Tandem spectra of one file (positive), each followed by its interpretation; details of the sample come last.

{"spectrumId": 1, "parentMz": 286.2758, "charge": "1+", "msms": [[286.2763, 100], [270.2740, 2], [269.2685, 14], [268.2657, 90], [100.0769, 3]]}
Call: Likely formula C17H35NO2 ([M+H]+, ion C17H36NO2+). (p = 0.91). Observed at 194 s.
Peaks: 286.2763: C17H36NO2+ (precursor) | 268.2657: C17H34NO+ loss of H2O

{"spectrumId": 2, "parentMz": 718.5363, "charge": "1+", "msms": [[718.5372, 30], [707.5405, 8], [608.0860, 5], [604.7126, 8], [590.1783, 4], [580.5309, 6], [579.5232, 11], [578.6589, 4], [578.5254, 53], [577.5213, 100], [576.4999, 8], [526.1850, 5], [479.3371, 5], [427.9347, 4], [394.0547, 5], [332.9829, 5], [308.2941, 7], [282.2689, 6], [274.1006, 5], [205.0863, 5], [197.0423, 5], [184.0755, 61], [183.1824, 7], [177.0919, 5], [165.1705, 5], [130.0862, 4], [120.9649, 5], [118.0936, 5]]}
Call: Ion formula C39H77NO8P+; adduct and structure open. Likely class: Glycerophospholipids. (p = 0.98). Observed at 445 s.
Peaks: 718.5372: C39H77NO8P+ (precursor) | 578.5254: C33H73NO4P+ loss of C6H4O4 | 577.5213: C37H69O4+ loss of C2H8NO4P | 576.4999: C36H66NO4+ loss of C3H11O4P | 308.2941: C20H38NO+ | 205.0863: C12H13O3+ | 177.0919: C11H13O2+ | 130.0862: C6H12NO2+

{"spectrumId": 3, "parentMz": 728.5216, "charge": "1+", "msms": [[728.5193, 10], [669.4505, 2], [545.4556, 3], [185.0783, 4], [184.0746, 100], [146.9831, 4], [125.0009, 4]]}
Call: [M+H]+ of PC 32:3, C40H74NO8P. (p = 0.96). Observed at 438 s.
Peaks: 728.5193: C40H75NO8P+ (precursor) | 146.9831: C4H4O4P+

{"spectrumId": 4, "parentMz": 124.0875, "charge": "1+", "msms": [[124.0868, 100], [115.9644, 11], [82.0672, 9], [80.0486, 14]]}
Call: Likely formula C6H9N3 ([M+H]+, ion C6H10N3+). (p = 0.98). Observed at 544 s.
Peaks: 124.0868: C6H10N3+ (precursor) | 82.0672: C5H8N+ loss of CH2N2 | 80.0486: C5H6N+ loss of CH4N2
Candidates for C6H9N3 [M+H]+, with the chance of each: 2-amino-4,6-dimethylpyrimidine, Cc1cc(C)nc(N)n1: 0.41 | 6,7-dimethyl-1H-1,2,4-triazepine, CC1=C(C)NN=CN=C1: 0.03 | 1-methyl-4-methylidenepyrimidin-2-amine, C=C1C=CN(C)C(N)=N1: 0.03 | something else: 0.53

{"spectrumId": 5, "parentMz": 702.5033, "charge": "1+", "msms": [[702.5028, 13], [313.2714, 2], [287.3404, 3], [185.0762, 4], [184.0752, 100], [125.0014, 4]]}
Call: Likely formula C38H72NO8P ([M+H]+, ion C38H73NO8P+). Likely class: Glycerophospholipids. (p = 1.00). Observed at 561 s.
Peaks: 702.5028: C38H73NO8P+ (precursor) | 125.0014: C2H6O4P+

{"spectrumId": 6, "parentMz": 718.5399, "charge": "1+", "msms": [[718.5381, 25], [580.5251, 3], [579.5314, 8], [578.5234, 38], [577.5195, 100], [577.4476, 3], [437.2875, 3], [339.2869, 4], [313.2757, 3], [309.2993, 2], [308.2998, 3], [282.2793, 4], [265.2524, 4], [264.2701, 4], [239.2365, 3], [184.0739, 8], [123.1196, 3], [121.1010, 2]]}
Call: Ion formula C39H77NO8P+; adduct and structure open. Likely class: Glycerophospholipids. (p = 1.00). Observed at 483 s.
Peaks: 718.5381: C39H77NO8P+ (precursor) | 577.5195: C37H69O4+ loss of C2H8NO4P | 282.2793: C18H36NO+ | 264.2701: C18H34N+ | 184.0739: C5H15NO4P+

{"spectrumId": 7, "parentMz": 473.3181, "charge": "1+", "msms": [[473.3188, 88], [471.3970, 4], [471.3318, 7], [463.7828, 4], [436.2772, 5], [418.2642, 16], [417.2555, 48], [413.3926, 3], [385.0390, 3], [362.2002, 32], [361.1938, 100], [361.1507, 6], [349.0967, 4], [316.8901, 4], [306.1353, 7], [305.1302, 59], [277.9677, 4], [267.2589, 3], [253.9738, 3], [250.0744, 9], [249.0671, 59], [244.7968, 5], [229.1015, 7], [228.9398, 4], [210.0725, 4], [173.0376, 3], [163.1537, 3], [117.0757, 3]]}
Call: Likely formula C29H45O3P ([M+H]+, ion C29H46O3P+). Likely class: Benzene and substituted derivatives. (p = 0.92). Observed at 553 s.
Peaks: 473.3188: C29H46O3P+ (precursor) | 417.2555: C25H38O3P+ loss of C4H8 | 361.1938: C21H30O3P+ loss of C8H16 | 305.1302: C17H22O3P+ loss of C12H24 | 249.0671: C13H14O3P+
Candidates for C29H45O3P [M+H]+, with the chance of each: CC(C)(C)c1ccc(OP(C)(=O)Oc2ccc(C(C)(C)C)cc2C(C)(C)C)c(C(C)(C)C)c1: 0.25 | bis(2,4-ditert-butylphenyl) methyl phosphite, COP(Oc1ccc(C(C)(C)C)cc1C(C)(C)C)Oc1ccc(C(C)(C)C)cc1C(C)(C)C: 0.14 | Cc1cc(C(C)(C)C)c(OP(O)Oc2ccc(C(C)(C)C)cc2C(C)(C)C)c(C(C)(C)C)c1: 0.11 | something else: 0.50

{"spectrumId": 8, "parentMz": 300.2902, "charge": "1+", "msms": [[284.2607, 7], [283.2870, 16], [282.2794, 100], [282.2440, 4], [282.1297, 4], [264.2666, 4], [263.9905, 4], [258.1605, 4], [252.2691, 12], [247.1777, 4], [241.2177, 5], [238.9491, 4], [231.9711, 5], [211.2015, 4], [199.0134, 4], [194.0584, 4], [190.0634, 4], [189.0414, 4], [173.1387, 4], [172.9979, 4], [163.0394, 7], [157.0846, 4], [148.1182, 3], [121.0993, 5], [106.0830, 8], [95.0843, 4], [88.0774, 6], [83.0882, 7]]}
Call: Likely formula C18H37NO2 ([M+H]+, ion C18H38NO2+). (p = 0.90). Observed at 215 s.
Peaks: 284.2607: C17H34NO2+ loss of CH4 | 282.2794: C18H36NO+ loss of H2O | 252.2691: C17H34N+ loss of CH4O2 | 241.2177: C15H29O2+ loss of C3H9N | 88.0774: C4H10NO+

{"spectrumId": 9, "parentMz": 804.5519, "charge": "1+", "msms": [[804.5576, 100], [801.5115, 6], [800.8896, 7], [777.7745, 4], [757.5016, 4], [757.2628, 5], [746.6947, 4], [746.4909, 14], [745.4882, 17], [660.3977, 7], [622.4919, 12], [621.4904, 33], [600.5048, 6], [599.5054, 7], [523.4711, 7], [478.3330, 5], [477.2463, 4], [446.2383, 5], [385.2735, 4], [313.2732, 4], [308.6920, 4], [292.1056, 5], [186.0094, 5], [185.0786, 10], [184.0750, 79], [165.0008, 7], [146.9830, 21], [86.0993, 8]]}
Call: Ion formula C44H80NNaO8P+; adduct and structure open. Likely class: Glycerophospholipids. (p = 0.98). Observed at 401 s.
Peaks: 804.5576: C44H80NNaO8P+ (precursor) | 745.4882: C41H71NaO8P+ loss of C3H9N | 660.3977: C35H60NNaO7P+ loss of C9H20O | 313.2732: C19H37O3+ | 146.9830: C2H5NaO4P+

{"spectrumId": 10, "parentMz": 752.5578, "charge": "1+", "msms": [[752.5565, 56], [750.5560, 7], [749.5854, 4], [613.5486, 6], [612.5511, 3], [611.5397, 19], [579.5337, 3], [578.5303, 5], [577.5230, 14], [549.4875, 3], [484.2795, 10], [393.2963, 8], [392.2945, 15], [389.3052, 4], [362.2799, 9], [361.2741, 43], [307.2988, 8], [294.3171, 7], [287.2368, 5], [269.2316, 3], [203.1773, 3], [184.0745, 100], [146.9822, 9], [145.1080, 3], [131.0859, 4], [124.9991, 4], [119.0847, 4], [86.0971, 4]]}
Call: Ion formula C43H79NO7P+; adduct and structure open. Likely class: Glycerophospholipids. (p = 0.98). Observed at 574 s.
Peaks: 752.5565: C43H79NO7P+ (precursor) | 611.5397: C41H71O3+ loss of C2H8NO4P | 577.5230: C37H69O4+ loss of C6H10NO3P | 484.2795: C25H43NO6P+ | 389.3052: C25H41O3+ | 361.2741: C23H37O3+ | 307.2988: C21H39O+ | 294.3171: C20H40N+ | 287.2368: C20H31O+ | 124.9991: C2H6O4P+ | 119.0847: C9H11+

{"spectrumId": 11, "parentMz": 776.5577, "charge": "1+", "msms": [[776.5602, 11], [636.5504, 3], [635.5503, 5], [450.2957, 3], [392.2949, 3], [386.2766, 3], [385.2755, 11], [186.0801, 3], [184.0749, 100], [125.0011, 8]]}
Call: Ion formula C45H79NO7P+; adduct and structure open. Likely class: Glycerophospholipids. (p = 0.98). Observed at 405 s.
Peaks: 776.5602: C45H79NO7P+ (precursor) | 125.0011: C2H6O4P+

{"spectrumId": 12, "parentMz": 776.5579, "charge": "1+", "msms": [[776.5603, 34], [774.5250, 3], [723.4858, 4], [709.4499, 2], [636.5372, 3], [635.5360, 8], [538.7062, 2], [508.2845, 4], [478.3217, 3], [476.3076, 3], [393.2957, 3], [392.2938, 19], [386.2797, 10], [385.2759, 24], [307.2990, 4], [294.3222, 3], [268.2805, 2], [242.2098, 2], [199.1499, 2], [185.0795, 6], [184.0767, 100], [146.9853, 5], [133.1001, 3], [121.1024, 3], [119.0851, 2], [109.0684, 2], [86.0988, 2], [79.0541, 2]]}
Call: Ion formula C45H79NO7P+; adduct and structure open. Likely class: Glycerophospholipids. (p = 0.98). Observed at 449 s.
Peaks: 776.5603: C45H79NO7P+ (precursor) | 184.0767: C12H10NO+ | 146.9853: C4H4O4P+

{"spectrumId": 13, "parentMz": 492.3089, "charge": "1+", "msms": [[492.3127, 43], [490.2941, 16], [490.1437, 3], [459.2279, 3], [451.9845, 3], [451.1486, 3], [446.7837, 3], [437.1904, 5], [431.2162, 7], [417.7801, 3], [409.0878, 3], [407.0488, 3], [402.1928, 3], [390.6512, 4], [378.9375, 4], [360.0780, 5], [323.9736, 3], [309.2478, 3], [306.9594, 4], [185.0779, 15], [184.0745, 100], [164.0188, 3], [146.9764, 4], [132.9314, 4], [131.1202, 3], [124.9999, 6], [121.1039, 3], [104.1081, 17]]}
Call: lysophosphatidylcholine; LPC 16:2; C24H46NO7P; [M+H]+. Observed at 208 s.
Peaks: 492.3127: C24H47NO7P+ (precursor) | 124.9999: C2H6O4P+ | 104.1081: C5H14NO+

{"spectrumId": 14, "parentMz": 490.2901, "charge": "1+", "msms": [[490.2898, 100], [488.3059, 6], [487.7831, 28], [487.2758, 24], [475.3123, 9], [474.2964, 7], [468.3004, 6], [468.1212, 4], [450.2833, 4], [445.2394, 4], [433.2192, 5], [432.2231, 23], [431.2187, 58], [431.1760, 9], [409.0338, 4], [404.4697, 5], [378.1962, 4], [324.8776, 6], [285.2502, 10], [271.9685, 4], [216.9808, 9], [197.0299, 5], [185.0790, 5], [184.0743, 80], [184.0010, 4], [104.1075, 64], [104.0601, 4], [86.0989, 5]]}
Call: Ion formula C22H46NNaO7P+; adduct and structure open. Likely class: Glycerophospholipids. (p = 0.94). Observed at 206 s.
Peaks: 490.2898: C22H46NNaO7P+ (precursor) | 431.2187: C19H37NaO7P+ loss of C3H9N | 104.1075: C5H14NO+

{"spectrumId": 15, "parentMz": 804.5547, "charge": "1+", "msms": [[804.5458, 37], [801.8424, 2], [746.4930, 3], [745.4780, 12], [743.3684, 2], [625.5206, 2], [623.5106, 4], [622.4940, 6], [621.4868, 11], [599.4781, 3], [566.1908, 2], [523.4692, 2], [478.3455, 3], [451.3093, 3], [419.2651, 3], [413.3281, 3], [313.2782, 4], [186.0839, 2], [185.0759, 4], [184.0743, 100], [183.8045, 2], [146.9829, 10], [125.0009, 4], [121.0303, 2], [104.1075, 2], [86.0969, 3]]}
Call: [M+H]+ of PC 38:7, C46H78NO8P. (p = 0.91). Observed at 432 s.
Peaks: 745.4780: C43H70O8P+ loss of C3H9N | 184.0743: C5H15NO4P+ | 125.0009: C2H6O4P+

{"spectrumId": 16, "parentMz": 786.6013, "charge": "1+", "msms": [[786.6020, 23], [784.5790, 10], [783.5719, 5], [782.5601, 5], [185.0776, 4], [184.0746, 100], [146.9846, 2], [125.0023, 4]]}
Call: Ion formula C44H85NO8P+; adduct and structure open. Likely class: Glycerophospholipids. (p = 1.00). Observed at 541 s.

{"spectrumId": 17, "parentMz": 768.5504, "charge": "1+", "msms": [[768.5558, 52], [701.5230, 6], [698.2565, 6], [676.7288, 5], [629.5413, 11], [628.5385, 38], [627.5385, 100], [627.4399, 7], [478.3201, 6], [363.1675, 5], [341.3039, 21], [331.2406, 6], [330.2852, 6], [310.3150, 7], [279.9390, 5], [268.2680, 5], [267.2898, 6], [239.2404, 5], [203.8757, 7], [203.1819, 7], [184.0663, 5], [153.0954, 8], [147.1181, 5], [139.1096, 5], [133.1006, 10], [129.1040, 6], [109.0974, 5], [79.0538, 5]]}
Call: Ion formula C43H79NO8P+; adduct and structure open. Likely class: Glycerophospholipids. (p = 0.93). Observed at 326 s.
Peaks: 768.5558: C43H79NO8P+ (precursor) | 627.5385: C41H71O4+ loss of C2H8NO4P | 627.4399: C35H64O7P+ loss of C8H15NO | 341.3039: C21H41O3+ | 310.3150: C20H40NO+ | 239.2404: C16H31O+ | 203.1819: C15H23+ | 147.1181: C11H15+ | 133.1006: C10H13+ | 79.0538: C6H7+

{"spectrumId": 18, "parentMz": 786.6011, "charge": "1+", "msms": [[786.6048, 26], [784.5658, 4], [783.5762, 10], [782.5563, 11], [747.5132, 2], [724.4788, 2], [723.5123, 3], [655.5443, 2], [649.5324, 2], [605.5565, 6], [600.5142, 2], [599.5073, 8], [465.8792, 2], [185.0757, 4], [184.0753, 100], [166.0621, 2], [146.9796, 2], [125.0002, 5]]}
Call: Ion formula C44H85NO8P+; adduct and structure open. Likely class: Glycerophospholipids. (p = 0.98). Observed at 343 s.
Peaks: 786.6048: C44H85NO8P+ (precursor) | 605.5565: C39H73O4+ loss of C5H12NO4P | 125.0002: C2H6O4P+

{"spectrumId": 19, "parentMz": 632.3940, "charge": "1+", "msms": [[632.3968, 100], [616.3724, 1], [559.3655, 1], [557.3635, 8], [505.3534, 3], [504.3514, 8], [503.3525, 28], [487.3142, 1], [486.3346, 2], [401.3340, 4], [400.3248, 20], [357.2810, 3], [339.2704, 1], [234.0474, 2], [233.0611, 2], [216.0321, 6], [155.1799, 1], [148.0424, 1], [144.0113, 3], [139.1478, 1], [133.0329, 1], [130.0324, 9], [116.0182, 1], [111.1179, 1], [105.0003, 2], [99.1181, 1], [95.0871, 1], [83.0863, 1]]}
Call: Likely formula C31H57N3O8S ([M+H]+, ion C31H58N3O8S+). Likely class: Carboxylic acids and derivatives. (p = 0.91). Observed at 356 s.
Peaks: 632.3968: C31H58N3O8S+ (precursor) | 557.3635: C29H53N2O6S+ loss of C2H5NO2 | 503.3525: C26H51N2O5S+ loss of C5H7NO3 | 144.0113: C5H6NO2S+ | 133.0329: C5H9O2S+ | 130.0324: C5H8NOS+ | 116.0182: C4H6NOS+ | 105.0003: C3H5O2S+ | 99.1181: C7H15+
Candidates for C31H57N3O8S [M+H]+, with the chance of each: CCCCCCCCCCCCCCCCCCOC(=O)CCSCC(NC(=O)CCC(N)C(=O)O)C(=O)NCC(=O)O (in silico): 0.22 | something else: 0.78

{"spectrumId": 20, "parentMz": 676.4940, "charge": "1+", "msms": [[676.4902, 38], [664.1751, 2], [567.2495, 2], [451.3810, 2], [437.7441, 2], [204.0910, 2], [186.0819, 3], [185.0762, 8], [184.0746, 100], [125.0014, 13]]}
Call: phosphatidylcholine; PC 28:1; C36H70NO8P; [M+H]+. Observed at 544 s.
Peaks: 676.4902: C36H71NO8P+ (precursor) | 125.0014: C2H6O4P+

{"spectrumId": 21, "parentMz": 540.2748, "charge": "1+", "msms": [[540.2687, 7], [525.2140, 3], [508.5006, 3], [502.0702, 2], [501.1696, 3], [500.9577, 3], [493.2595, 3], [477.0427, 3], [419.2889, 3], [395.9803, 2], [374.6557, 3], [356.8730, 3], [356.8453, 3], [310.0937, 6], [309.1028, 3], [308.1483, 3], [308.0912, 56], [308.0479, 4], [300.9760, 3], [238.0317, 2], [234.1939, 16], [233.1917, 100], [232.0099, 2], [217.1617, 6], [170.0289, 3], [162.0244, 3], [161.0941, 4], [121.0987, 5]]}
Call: Likely formula C26H41N3O7S ([M+H]+, ion C26H42N3O7S+). Likely class: Carboxylic acids and derivatives. (p = 0.91). Observed at 162 s.
Peaks: 233.1917: C16H25O+ | 121.0987: C4H13N2O2+

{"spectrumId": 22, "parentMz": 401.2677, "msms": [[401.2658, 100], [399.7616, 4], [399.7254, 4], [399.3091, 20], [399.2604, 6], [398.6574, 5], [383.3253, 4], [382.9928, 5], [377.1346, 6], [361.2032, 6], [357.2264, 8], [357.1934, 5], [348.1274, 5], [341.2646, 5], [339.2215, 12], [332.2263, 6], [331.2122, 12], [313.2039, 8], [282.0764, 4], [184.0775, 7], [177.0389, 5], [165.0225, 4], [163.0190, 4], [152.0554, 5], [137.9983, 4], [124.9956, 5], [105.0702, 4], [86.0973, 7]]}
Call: No confident match or formula. Observed at 346 s.

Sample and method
Organism or sample type: Mus musculus
Mass spectrometer: Bruker impact HD (Q-TOF)
This injection: time: embryonic day 17.5; material: fetal brain
Title: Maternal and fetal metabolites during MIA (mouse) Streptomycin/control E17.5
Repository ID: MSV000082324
